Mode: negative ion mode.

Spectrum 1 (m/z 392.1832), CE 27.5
m/z 392.1836 : 100 C19H26N3O6- (precursor); 164.0718 : 45 C9H10NO2- (*NC(Cc1ccccc1)C(=O)O); 208.1092 : 23 C10H14N3O2-; 166.0872 : 16 C9H12NO2-; 147.0452 : 14 C9H7O2- (*C(Cc1ccccc1)C(=O)O); 200.1407 : 13 C9H18N3O2-; 127.0512 : 10 C5H7N2O2-; 374.1728 : 9 C19H24N3O5-; 219.1506 : 8 C13H19N2O-; 115.0877 : 6 C5H11N2O-; 226.1199 : 5 C10H16N3O3-; 165.1035 : 4 C9H13N2O-; 145.0620 : 4 C5H9N2O3- (*NC(=O)C(N)CCC(=O)O); 126.0559 : 4 C6H8NO2-; 100.0405 : 4 C4H6NO2- (*C(N)CCC(=O)O); 128.0355 : 4 C5H6NO3- (*C(=O)C(N)CCC(=O)O); 116.0715 : 3 C5H10NO2-; 263.1399 : 3 C14H19N2O3- (*NC(C(=O)NC(Cc1ccccc1)C(=O)O)C(C)C); 183.1136 : 3 C9H15N2O2-; 330.1826 : 2 C18H24N3O3-; 91.0550 : 2 C7H7- (*Cc1ccccc1); 101.0718 : 2 C4H9N2O-; 209.0943 : 1 C10H13N2O3-; 72.0089 : 1 C2H2NO2-; 118.0662 : 1; 172.1092 : 1 C7H14N3O2-; 182.1303 : 1 C9H16N3O-; 122.0973 : 1 C8H12N-; 227.1043 : 1 C10H15N2O4- (*C(=O)C(NC(=O)C(N)CCC(=O)O)C(C)C); 231.1133 : 1 C13H15N2O2-; 214.0870 : 1; 123.0323 : 1; 155.1186 : 1 C8H15N2O-; 380.7560 : 1; 82.0300 : 1 C4H4NO-; 109.0408 : 1.
Result: Level 2: Glu-Val-Phe | C19H27N3O6 | [M-H]- | CC(C)C(NC(=O)C(N)CCC(=O)O)C(=O)NC(Cc1ccccc1)C(=O)O. Class: Organic Polymers > Polypeptides.

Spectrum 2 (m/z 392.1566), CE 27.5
m/z 57.0345 : 100 C3H5O-; 99.0451 : 80 C5H7O2-; 59.0138 : 58 C2H3O2-; 392.1562 : 41 C16H26NO10- (precursor); 101.0243 : 32 C4H5O3-; 71.0138 : 25 C3H3O2-; 161.0453 : 21 C6H9O5-; 125.0245 : 20 C6H5O3-; 113.0247 : 12 C5H5O3-; 248.1143 : 11 C10H18NO6-; 73.0294 : 8 C3H5O2-; 85.0294 : 5 C4H5O2-; 89.0245 : 5 C3H5O3-; 290.1248 : 5 C12H20NO7-; 330.1567 : 3; 159.0298 : 2; 99.0090 : 2; 119.0346 : 2; 81.0344 : 2; 143.0348 : 2; 130.9996 : 1.
Result: Composition C16H26NO10-; not identified further. (p = 1.00).

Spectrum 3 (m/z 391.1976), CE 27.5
m/z 59.0138 : 100 C2H3O2-; 73.0294 : 93 C3H5O2-; 169.1234 : 74 C10H17O2-; 101.0244 : 57 C4H5O3-; 71.0137 : 32 C3H3O2-; 391.1953 : 19 C18H31O9- (precursor); 161.0455 : 18 C6H9O5-; 83.0138 : 14 C4H3O2-; 113.0243 : 13 C5H5O3-; 89.0244 : 8 C3H5O3-; 149.0456 : 8 C5H9O5-; 221.0662 : 6 C8H13O7-; 131.0353 : 4; 143.0350 : 4; 119.0348 : 3; 125.0252 : 2; 128.0378 : 2; 201.9966 : 2; 60.9726 : 1; 56.0526 : 1.
Result: Likely formula C18H32O9 ([M-H]-, ion C18H31O9-). (p = 0.98).

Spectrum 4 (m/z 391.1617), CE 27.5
m/z 59.0138 : 100 C2H3O2-; 57.0345 : 98 C3H5O-; 99.0451 : 87 C5H7O2-; 125.0245 : 28 C6H5O3-; 101.0245 : 26 C4H5O3-; 391.1568 : 26; 89.0244 : 23 C3H5O3-; 71.0138 : 14 C3H3O2-; 152.0115 : 12 C7H4O4-•; 289.0637 : 12; 113.0243 : 10 C5H5O3-; 108.0217 : 9; 119.0347 : 8 C4H7O4-; 179.0348 : 4; 193.0510 : 3; 289.1289 : 2; 85.0292 : 2; 135.0452 : 2; 143.0348 : 2; 179.0561 : 2; 326.8069 : 2; 338.7883 : 2; 347.2100 : 2; 55.0360 : 2; 63.0267 : 2; 90.0153 : 2.
Result: Likely formula C17H28O10 ([M-H]-, ion C17H27O10-). Class: Saccharolipids. (p = 0.98).
Chance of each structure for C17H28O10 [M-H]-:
CC(C)=CCOC1OC(COC(=O)CC(C)(O)CC(=O)O)C(O)C(O)C1O (in silico): 0.08
C=CC(C)(C)OC1OC(COC(=O)CC(C)(O)CC(=O)O)C(O)C(O)C1O (in silico): 0.07
something else: 0.85

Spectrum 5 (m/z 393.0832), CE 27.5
m/z 127.0401 : 100 C6H7O3-; 155.0350 : 61 C7H7O4-; 199.0251 : 56 C8H7O6-; 111.0451 : 53 C6H7O2-; 137.0243 : 8 C7H5O3-; 83.0502 : 7 C5H7O-; 81.0345 : 7 C5H5O-; 59.0138 : 6 C2H3O2-; 134.0373 : 5; 193.0510 : 5 C10H9O4-; 93.0343 : 4 C6H5O-; 109.0293 : 2; 223.0625 : 1; 97.9855 : 1.
Result: Likely formula C18H18O10 ([M-H]-, ion C18H17O10-). (p = 0.99).

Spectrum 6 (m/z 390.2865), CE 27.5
m/z 59.0138 : 100 C2H3O2-; 330.2656 : 47 C18H36NO4-; 61.9883 : 30; 200.1297 : 6 C10H18NO3-; 170.1184 : 6 C9H16NO2-; 157.1227 : 6 C9H17O2-; 80.9651 : 4; 96.9600 : 2; 155.1083 : 1; 292.2282 : 1; 182.1194 : 1; 184.1350 : 1; 143.1074 : 1.
Result: Tentative composition C20H40NO6-. (p = 0.68).

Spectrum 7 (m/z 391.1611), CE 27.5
m/z 199.1341 : 100 C11H19O3-; 391.1603 : 89 C17H27O10- (precursor); 59.0138 : 36 C2H3O2-; 243.1236 : 29 C12H19O5-; 181.1236 : 26 C11H17O2-; 165.0404 : 16 C5H9O6-; 331.1761 : 8; 75.0087 : 8 C2H3O3-; 157.0870 : 8 C8H13O3-; 85.0293 : 6 C4H5O2-; 101.0241 : 6 C4H5O3-; 147.0298 : 6 C5H7O5-; 125.0969 : 6 C8H13O-; 55.0187 : 5 C3H3O-; 71.0136 : 5 C3H3O2-; 129.0191 : 5 C5H5O4-; 89.0242 : 4; 197.1196 : 3; 143.0711 : 2; 71.0502 : 2; 57.0344 : 2; 85.0656 : 2; 225.1130 : 2; 111.0814 : 2; 113.0239 : 2; 164.0351 : 2; 161.0454 : 1; 349.1864 : 1; 73.0294 : 1; 341.1121 : 1; 144.1702 : 1.
Result: Likely formula C17H28O10 ([M-H]-, ion C17H27O10-). (p = 0.95).

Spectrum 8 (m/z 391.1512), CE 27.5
m/z 219.0537 : 100 C11H9NO4-•; 160.0403 : 94 C9H6NO2-; 341.1144 : 55 C18H17N2O5-; 391.1532 : 46 C19H23N2O7- (precursor); 251.0434 : 30 C11H9NO6-•; 59.0138 : 24 C2H3O2-; 329.1141 : 22 C17H17N2O5-; 359.1250 : 19 C18H19N2O6-; 176.0352 : 19 C9H6NO3-; 373.1426 : 14; 199.1342 : 13 C11H19O3-; 204.0306 : 12 C10H6NO4-; 233.0325 : 8; 243.1229 : 6; 89.0243 : 5 C3H5O3-; 220.0614 : 4 C11H10NO4-; 222.0407 : 4 C10H8NO5-; 71.0135 : 4; 250.0351 : 2; 73.0294 : 2; 101.0245 : 2; 122.0612 : 2; 251.0799 : 2; 349.1878 : 2; 361.1424 : 2; 113.0247 : 2; 165.0410 : 2; 283.0712 : 2; 331.1747 : 2; 132.0452 : 1; 311.0685 : 1; 80.0660 : 1; 384.1598 : 1; 208.8572 : 1.
Result: Tentative composition C19H23N2O7-. (p = 0.67).

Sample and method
Species named by the depositors: Astragalus membranaceus
Acquired on: Q Exactive
Title: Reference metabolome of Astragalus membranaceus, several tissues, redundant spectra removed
